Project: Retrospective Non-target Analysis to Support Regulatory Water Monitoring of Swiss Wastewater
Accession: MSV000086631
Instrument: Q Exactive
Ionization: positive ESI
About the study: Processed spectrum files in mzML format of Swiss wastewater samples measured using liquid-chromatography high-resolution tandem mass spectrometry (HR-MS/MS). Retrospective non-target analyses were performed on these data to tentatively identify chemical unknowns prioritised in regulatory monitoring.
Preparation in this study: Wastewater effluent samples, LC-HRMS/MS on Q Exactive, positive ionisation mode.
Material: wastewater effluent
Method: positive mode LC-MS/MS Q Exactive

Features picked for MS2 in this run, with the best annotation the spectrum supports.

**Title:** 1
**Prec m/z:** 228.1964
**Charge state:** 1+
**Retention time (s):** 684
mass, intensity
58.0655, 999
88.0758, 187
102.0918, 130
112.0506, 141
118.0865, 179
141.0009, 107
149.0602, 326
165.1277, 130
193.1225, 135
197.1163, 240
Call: Ion formula C13H26NO2+; adduct and structure open. (p = 0.98).
Fragment ions: m/z 58.0655 C3H8N+; m/z 88.0758 C4H10NO+; m/z 102.0918 C5H12NO+; m/z 118.0865 C5H12NO2+; m/z 165.1277 C11H17O+ (C2H9NO lost)

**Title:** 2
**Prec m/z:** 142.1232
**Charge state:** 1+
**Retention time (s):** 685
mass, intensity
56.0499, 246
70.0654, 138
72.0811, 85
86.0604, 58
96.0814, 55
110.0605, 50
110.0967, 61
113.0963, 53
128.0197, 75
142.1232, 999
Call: Ion formula C8H16NO+; adduct and structure open. (p = 1.00).
Fragment ions: m/z 56.0499 C3H6N+ (C5H10O lost); m/z 70.0654 C4H8N+ (C4H8O lost); m/z 72.0811 C4H10N+ (C4H6O lost); m/z 86.0604 C4H8NO+ (C4H8 lost); m/z 96.0814 C6H10N+ (C2H6O lost); m/z 110.0967 C7H12N+ (CH4O lost); m/z 113.0963 C7H13O+ (CH3N lost); m/z 142.1232 C8H16NO+ (precursor)

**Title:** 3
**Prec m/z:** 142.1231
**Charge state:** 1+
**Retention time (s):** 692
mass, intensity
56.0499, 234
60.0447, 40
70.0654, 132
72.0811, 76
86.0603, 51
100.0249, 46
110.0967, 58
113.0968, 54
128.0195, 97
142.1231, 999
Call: Ion formula C8H16NO+; adduct and structure open. (p = 1.00).
Fragment ions: m/z 56.0499 C3H6N+ (C5H10O lost); m/z 60.0447 C2H6NO+ (C6H10 lost); m/z 70.0654 C4H8N+ (C4H8O lost); m/z 72.0811 C4H10N+ (C4H6O lost); m/z 86.0603 C4H8NO+ (C4H8 lost); m/z 110.0967 C7H12N+ (CH4O lost); m/z 113.0968 C7H13O+ (CH3N lost); m/z 142.1231 C8H16NO+ (precursor)

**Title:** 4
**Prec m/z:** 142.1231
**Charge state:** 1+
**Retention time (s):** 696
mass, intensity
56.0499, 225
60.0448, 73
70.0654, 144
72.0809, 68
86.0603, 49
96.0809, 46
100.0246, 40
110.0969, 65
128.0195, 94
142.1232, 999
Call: Ion formula C8H16NO+; adduct and structure open. (p = 1.00).
Fragment ions: m/z 56.0499 C3H6N+ (C5H10O lost); m/z 60.0448 C2H6NO+ (C6H10 lost); m/z 70.0654 C4H8N+ (C4H8O lost); m/z 72.0809 C4H10N+ (C4H6O lost); m/z 86.0603 C4H8NO+ (C4H8 lost); m/z 96.0809 C6H10N+ (C2H6O lost); m/z 110.0969 C7H12N+ (CH4O lost); m/z 142.1232 C8H16NO+ (precursor)

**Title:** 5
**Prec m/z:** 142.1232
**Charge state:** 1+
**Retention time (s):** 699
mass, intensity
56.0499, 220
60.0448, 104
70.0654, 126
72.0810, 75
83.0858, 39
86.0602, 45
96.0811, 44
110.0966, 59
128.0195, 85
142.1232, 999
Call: Ion formula C8H16NO+; adduct and structure open. (p = 1.00).
Fragment ions: m/z 56.0499 C3H6N+ (C5H10O lost); m/z 60.0448 C2H6NO+ (C6H10 lost); m/z 70.0654 C4H8N+ (C4H8O lost); m/z 72.0810 C4H10N+ (C4H6O lost); m/z 83.0858 C6H11+ (C2H5NO lost); m/z 86.0602 C4H8NO+ (C4H8 lost); m/z 96.0811 C6H10N+ (C2H6O lost); m/z 110.0966 C7H12N+ (CH4O lost); m/z 142.1232 C8H16NO+ (precursor)

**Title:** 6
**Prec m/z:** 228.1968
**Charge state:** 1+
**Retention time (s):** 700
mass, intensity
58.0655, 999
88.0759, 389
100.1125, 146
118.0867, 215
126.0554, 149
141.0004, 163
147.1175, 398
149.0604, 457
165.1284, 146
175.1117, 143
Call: Ion formula C13H26NO2+; adduct and structure open. (p = 0.98).
Fragment ions: m/z 58.0655 C3H8N+; m/z 88.0759 C4H10NO+; m/z 100.1125 C6H14N+; m/z 118.0867 C5H12NO2+; m/z 147.1175 C11H15+ (C2H11NO2 lost); m/z 165.1284 C11H17O+ (C2H9NO lost)

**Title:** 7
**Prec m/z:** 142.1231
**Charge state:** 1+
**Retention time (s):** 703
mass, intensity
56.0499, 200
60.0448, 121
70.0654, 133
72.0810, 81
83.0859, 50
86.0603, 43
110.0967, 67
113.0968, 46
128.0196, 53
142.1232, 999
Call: Ion formula C8H16NO+; adduct and structure open. (p = 1.00).
Fragment ions: m/z 56.0499 C3H6N+ (C5H10O lost); m/z 60.0448 C2H6NO+ (C6H10 lost); m/z 70.0654 C4H8N+ (C4H8O lost); m/z 72.0810 C4H10N+ (C4H6O lost); m/z 83.0859 C6H11+ (C2H5NO lost); m/z 86.0603 C4H8NO+ (C4H8 lost); m/z 110.0967 C7H12N+ (CH4O lost); m/z 113.0968 C7H13O+ (CH3N lost); m/z 142.1232 C8H16NO+ (precursor)

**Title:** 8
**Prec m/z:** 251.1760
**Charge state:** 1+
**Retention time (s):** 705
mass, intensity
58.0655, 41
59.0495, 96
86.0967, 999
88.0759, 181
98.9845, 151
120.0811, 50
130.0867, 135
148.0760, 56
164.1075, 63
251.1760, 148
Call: Neutral formula C14H22N2O2 ([M+H]+); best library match Lidocaine-N-Oxide, SMILES CC[N+]([O-])(CC)CC(=O)Nc1c(C)cccc1C.
Fragment ions: m/z 58.0655 C3H8N+; m/z 86.0967 C5H12N+; m/z 88.0759 C4H10NO+ from *[N+]([O-])(CC)CC; m/z 120.0811 C8H10N+ from *Nc1c(C)cccc1C; m/z 130.0867 C6H12NO2+ from *C(=O)C[N+]([O-])(CC)CC; m/z 148.0760 C9H10NO+ from *C(=O)Nc1c(C)cccc1C; m/z 164.1075 C10H14NO+ from *CC(=O)Nc1c(C)cccc1C; m/z 251.1760 C14H23N2O2+ (precursor)

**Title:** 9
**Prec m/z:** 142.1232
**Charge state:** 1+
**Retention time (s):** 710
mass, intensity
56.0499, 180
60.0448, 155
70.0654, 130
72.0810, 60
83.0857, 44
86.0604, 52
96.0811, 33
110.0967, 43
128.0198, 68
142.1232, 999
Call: Ion formula C8H16NO+; adduct and structure open. (p = 1.00).
Fragment ions: m/z 56.0499 C3H6N+ (C5H10O lost); m/z 60.0448 C2H6NO+ (C6H10 lost); m/z 70.0654 C4H8N+ (C4H8O lost); m/z 72.0810 C4H10N+ (C4H6O lost); m/z 83.0857 C6H11+ (C2H5NO lost); m/z 86.0604 C4H8NO+ (C4H8 lost); m/z 96.0811 C6H10N+ (C2H6O lost); m/z 110.0967 C7H12N+ (CH4O lost); m/z 142.1232 C8H16NO+ (precursor)

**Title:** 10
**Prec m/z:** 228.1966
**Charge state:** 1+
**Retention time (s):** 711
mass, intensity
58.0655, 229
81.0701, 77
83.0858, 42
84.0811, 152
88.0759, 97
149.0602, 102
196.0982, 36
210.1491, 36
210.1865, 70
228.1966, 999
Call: Ion formula C13H26NO2+; adduct and structure open. (p = 0.96).
Fragment ions: m/z 58.0655 C3H8N+; m/z 81.0701 C6H9+; m/z 83.0858 C6H11+; m/z 84.0811 C5H10N+; m/z 88.0759 C4H10NO+; m/z 210.1865 C13H24NO+ (H2O lost); m/z 228.1966 C13H26NO2+ (precursor)

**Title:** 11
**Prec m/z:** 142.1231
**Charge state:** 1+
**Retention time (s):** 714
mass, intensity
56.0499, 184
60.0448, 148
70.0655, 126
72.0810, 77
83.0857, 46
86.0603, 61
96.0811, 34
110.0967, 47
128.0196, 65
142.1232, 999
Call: Ion formula C8H16NO+; adduct and structure open. (p = 1.00).
Fragment ions: m/z 56.0499 C3H6N+ (C5H10O lost); m/z 60.0448 C2H6NO+ (C6H10 lost); m/z 70.0655 C4H8N+ (C4H8O lost); m/z 72.0810 C4H10N+ (C4H6O lost); m/z 83.0857 C6H11+ (C2H5NO lost); m/z 86.0603 C4H8NO+ (C4H8 lost); m/z 96.0811 C6H10N+ (C2H6O lost); m/z 110.0967 C7H12N+ (CH4O lost); m/z 142.1232 C8H16NO+ (precursor)

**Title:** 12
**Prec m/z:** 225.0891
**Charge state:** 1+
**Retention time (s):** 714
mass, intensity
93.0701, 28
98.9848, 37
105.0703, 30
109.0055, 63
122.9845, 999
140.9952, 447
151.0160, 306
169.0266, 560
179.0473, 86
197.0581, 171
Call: C8H18O5P+; most likely C8H17O5P as [M+H]+. No structure assigned. (p = 0.99).
Fragment ions: m/z 109.0055 C2H6O3P+; m/z 122.9845 C2H4O4P+; m/z 140.9952 C2H6O5P+ (C6H12 lost); m/z 151.0160 C4H8O4P+ (C4H10O lost); m/z 169.0266 C4H10O5P+ (C4H8 lost); m/z 179.0473 C6H12O4P+ (C2H6O lost); m/z 197.0581 C6H14O5P+ (C2H4 lost)
Ranked candidates for C8H17O5P [M+H]+: Triethyl phosphonoacetate, CCOC(=O)CP(=O)(OCC)OCC, p=0.24; none of these, p=0.76

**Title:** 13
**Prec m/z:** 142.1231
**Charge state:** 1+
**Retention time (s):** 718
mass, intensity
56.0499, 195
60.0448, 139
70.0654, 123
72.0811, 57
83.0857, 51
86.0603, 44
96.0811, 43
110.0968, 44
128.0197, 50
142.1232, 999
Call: Ion formula C8H16NO+; adduct and structure open. (p = 1.00).
Fragment ions: m/z 56.0499 C3H6N+ (C5H10O lost); m/z 60.0448 C2H6NO+ (C6H10 lost); m/z 70.0654 C4H8N+ (C4H8O lost); m/z 72.0811 C4H10N+ (C4H6O lost); m/z 83.0857 C6H11+ (C2H5NO lost); m/z 86.0603 C4H8NO+ (C4H8 lost); m/z 96.0811 C6H10N+ (C2H6O lost); m/z 110.0968 C7H12N+ (CH4O lost); m/z 142.1232 C8H16NO+ (precursor)

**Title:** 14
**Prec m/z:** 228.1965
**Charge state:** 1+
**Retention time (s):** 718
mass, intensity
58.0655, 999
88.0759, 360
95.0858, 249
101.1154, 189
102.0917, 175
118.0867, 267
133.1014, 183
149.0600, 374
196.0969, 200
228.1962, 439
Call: Ion formula C13H26NO2+; adduct and structure open. (p = 1.00).
Fragment ions: m/z 58.0655 C3H8N+; m/z 88.0759 C4H10NO+; m/z 95.0858 C7H11+; m/z 102.0917 C5H12NO+; m/z 118.0867 C5H12NO2+; m/z 133.1014 C10H13+ (C3H13NO2 lost); m/z 228.1962 C13H26NO2+ (precursor)

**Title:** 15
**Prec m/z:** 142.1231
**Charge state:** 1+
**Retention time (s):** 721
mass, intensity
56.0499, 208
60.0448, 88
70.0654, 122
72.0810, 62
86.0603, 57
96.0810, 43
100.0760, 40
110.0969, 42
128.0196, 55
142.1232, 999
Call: Ion formula C8H16NO+; adduct and structure open. (p = 1.00).
Fragment ions: m/z 56.0499 C3H6N+ (C5H10O lost); m/z 60.0448 C2H6NO+ (C6H10 lost); m/z 70.0654 C4H8N+ (C4H8O lost); m/z 72.0810 C4H10N+ (C4H6O lost); m/z 86.0603 C4H8NO+ (C4H8 lost); m/z 96.0810 C6H10N+ (C2H6O lost); m/z 100.0760 C5H10NO+ (C3H6 lost); m/z 110.0969 C7H12N+ (CH4O lost); m/z 142.1232 C8H16NO+ (precursor)

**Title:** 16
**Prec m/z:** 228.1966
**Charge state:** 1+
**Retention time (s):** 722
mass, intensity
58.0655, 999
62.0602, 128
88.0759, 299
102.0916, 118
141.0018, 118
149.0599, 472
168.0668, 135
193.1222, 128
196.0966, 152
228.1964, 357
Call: Ion formula C13H26NO2+; adduct and structure open. (p = 0.98).
Fragment ions: m/z 58.0655 C3H8N+; m/z 62.0602 C2H8NO+; m/z 88.0759 C4H10NO+; m/z 102.0916 C5H12NO+; m/z 228.1964 C13H26NO2+ (precursor)

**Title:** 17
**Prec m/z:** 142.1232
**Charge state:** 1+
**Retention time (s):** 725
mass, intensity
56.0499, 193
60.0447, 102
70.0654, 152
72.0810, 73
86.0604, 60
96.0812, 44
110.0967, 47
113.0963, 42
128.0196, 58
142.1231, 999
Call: Ion formula C8H16NO+; adduct and structure open. (p = 1.00).
Fragment ions: m/z 56.0499 C3H6N+ (C5H10O lost); m/z 60.0447 C2H6NO+ (C6H10 lost); m/z 70.0654 C4H8N+ (C4H8O lost); m/z 72.0810 C4H10N+ (C4H6O lost); m/z 86.0604 C4H8NO+ (C4H8 lost); m/z 96.0812 C6H10N+ (C2H6O lost); m/z 110.0967 C7H12N+ (CH4O lost); m/z 113.0963 C7H13O+ (CH3N lost); m/z 142.1231 C8H16NO+ (precursor)

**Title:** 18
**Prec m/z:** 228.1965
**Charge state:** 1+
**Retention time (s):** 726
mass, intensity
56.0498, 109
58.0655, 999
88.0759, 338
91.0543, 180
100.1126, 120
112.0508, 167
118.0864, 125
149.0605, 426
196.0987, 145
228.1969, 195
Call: Ion formula C13H26NO2+; adduct and structure open. (p = 0.98).
Fragment ions: m/z 56.0498 C3H6N+; m/z 58.0655 C3H8N+; m/z 88.0759 C4H10NO+; m/z 91.0543 C7H7+; m/z 100.1126 C6H14N+; m/z 118.0864 C5H12NO2+; m/z 228.1969 C13H26NO2+ (precursor)

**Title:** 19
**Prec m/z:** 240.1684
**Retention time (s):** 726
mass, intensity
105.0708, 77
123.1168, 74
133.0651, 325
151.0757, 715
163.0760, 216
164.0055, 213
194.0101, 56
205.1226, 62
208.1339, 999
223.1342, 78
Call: Unassigned.

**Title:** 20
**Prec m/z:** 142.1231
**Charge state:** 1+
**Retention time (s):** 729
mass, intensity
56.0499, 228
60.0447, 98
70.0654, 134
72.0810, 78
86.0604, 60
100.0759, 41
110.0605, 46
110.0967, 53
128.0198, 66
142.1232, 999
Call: Ion formula C8H16NO+; adduct and structure open. (p = 1.00).
Fragment ions: m/z 56.0499 C3H6N+ (C5H10O lost); m/z 60.0447 C2H6NO+ (C6H10 lost); m/z 70.0654 C4H8N+ (C4H8O lost); m/z 72.0810 C4H10N+ (C4H6O lost); m/z 86.0604 C4H8NO+ (C4H8 lost); m/z 100.0759 C5H10NO+ (C3H6 lost); m/z 110.0967 C7H12N+ (CH4O lost); m/z 142.1232 C8H16NO+ (precursor)

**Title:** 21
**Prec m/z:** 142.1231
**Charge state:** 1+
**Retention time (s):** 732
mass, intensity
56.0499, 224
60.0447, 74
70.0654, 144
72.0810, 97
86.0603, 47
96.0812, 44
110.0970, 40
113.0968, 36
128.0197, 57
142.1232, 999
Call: Ion formula C8H16NO+; adduct and structure open. (p = 1.00).
Fragment ions: m/z 56.0499 C3H6N+ (C5H10O lost); m/z 60.0447 C2H6NO+ (C6H10 lost); m/z 70.0654 C4H8N+ (C4H8O lost); m/z 72.0810 C4H10N+ (C4H6O lost); m/z 86.0603 C4H8NO+ (C4H8 lost); m/z 96.0812 C6H10N+ (C2H6O lost); m/z 110.0970 C7H12N+ (CH4O lost); m/z 113.0968 C7H13O+ (CH3N lost); m/z 142.1232 C8H16NO+ (precursor)

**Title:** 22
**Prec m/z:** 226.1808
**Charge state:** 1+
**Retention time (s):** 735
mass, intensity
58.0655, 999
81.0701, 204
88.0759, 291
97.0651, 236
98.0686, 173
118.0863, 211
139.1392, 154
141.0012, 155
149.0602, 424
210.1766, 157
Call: Ion formula C13H24NO2+; adduct and structure open. (p = 0.93).
Fragment ions: m/z 58.0655 C3H8N+; m/z 81.0701 C6H9+; m/z 88.0759 C4H10NO+; m/z 97.0651 C6H9O+; m/z 118.0863 C5H12NO2+

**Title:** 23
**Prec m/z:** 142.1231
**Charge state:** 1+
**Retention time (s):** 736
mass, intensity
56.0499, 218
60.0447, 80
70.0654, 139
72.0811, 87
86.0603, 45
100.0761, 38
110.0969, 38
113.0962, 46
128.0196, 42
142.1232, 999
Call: Ion formula C8H16NO+; adduct and structure open. (p = 1.00).
Fragment ions: m/z 56.0499 C3H6N+ (C5H10O lost); m/z 60.0447 C2H6NO+ (C6H10 lost); m/z 70.0654 C4H8N+ (C4H8O lost); m/z 72.0811 C4H10N+ (C4H6O lost); m/z 86.0603 C4H8NO+ (C4H8 lost); m/z 100.0761 C5H10NO+ (C3H6 lost); m/z 110.0969 C7H12N+ (CH4O lost); m/z 113.0962 C7H13O+ (CH3N lost); m/z 142.1232 C8H16NO+ (precursor)

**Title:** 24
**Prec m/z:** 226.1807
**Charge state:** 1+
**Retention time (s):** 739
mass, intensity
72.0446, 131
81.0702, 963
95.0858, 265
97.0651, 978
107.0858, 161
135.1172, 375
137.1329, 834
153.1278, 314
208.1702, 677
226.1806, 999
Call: Ion formula C13H24NO2+; adduct and structure open. (p = 0.99).
Fragment ions: m/z 72.0446 C3H6NO+; m/z 81.0702 C6H9+; m/z 95.0858 C7H11+; m/z 97.0651 C6H9O+; m/z 107.0858 C8H11+; m/z 135.1172 C10H15+ (C3H9NO2 lost); m/z 137.1329 C10H17+ (C3H7NO2 lost); m/z 153.1278 C10H17O+ (C3H7NO lost); m/z 208.1702 C13H22NO+ (H2O lost); m/z 226.1806 C13H24NO2+ (precursor)

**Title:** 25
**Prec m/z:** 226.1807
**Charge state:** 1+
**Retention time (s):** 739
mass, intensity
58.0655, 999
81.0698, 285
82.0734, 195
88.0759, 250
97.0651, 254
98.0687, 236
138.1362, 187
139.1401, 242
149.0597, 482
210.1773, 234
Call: Ion formula C13H24NO2+; adduct and structure open. (p = 0.93).
Fragment ions: m/z 58.0655 C3H8N+; m/z 81.0698 C6H9+; m/z 88.0759 C4H10NO+; m/z 97.0651 C6H9O+

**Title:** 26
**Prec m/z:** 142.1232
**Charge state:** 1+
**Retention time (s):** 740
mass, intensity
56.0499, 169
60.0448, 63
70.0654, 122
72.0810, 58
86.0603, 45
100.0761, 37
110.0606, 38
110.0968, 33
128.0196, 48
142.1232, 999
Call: Ion formula C8H16NO+; adduct and structure open. (p = 1.00).
Fragment ions: m/z 56.0499 C3H6N+ (C5H10O lost); m/z 60.0448 C2H6NO+ (C6H10 lost); m/z 70.0654 C4H8N+ (C4H8O lost); m/z 72.0810 C4H10N+ (C4H6O lost); m/z 86.0603 C4H8NO+ (C4H8 lost); m/z 100.0761 C5H10NO+ (C3H6 lost); m/z 110.0968 C7H12N+ (CH4O lost); m/z 142.1232 C8H16NO+ (precursor)

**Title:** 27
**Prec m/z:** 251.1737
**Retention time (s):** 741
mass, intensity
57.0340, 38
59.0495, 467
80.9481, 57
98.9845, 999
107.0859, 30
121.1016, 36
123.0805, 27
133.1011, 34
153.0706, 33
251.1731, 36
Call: Unknown.

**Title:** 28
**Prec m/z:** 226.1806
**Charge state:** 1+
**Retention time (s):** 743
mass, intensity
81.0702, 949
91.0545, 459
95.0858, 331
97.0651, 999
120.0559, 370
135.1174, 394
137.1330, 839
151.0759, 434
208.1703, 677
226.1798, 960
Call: Ion formula C13H24NO2+; adduct and structure open. (p = 0.99).
Fragment ions: m/z 81.0702 C6H9+; m/z 91.0545 C7H7+; m/z 95.0858 C7H11+; m/z 97.0651 C6H9O+; m/z 135.1174 C10H15+ (C3H9NO2 lost); m/z 137.1330 C10H17+ (C3H7NO2 lost); m/z 208.1703 C13H22NO+ (H2O lost); m/z 226.1798 C13H24NO2+ (precursor)

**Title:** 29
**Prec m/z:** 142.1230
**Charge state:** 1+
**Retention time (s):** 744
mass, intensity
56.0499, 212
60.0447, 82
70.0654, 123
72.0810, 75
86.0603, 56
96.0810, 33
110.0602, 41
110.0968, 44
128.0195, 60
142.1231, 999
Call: Ion formula C8H16NO+; adduct and structure open. (p = 1.00).
Fragment ions: m/z 56.0499 C3H6N+ (C5H10O lost); m/z 60.0447 C2H6NO+ (C6H10 lost); m/z 70.0654 C4H8N+ (C4H8O lost); m/z 72.0810 C4H10N+ (C4H6O lost); m/z 86.0603 C4H8NO+ (C4H8 lost); m/z 96.0810 C6H10N+ (C2H6O lost); m/z 110.0968 C7H12N+ (CH4O lost); m/z 142.1231 C8H16NO+ (precursor)

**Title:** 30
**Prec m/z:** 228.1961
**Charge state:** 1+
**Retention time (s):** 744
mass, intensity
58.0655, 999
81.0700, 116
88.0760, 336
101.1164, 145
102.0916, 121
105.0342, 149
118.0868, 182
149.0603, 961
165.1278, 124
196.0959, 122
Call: Ion formula C13H26NO2+; adduct and structure open. (p = 0.98).
Fragment ions: m/z 58.0655 C3H8N+; m/z 81.0700 C6H9+; m/z 88.0760 C4H10NO+; m/z 102.0916 C5H12NO+; m/z 118.0868 C5H12NO2+; m/z 165.1278 C11H17O+ (C2H9NO lost)
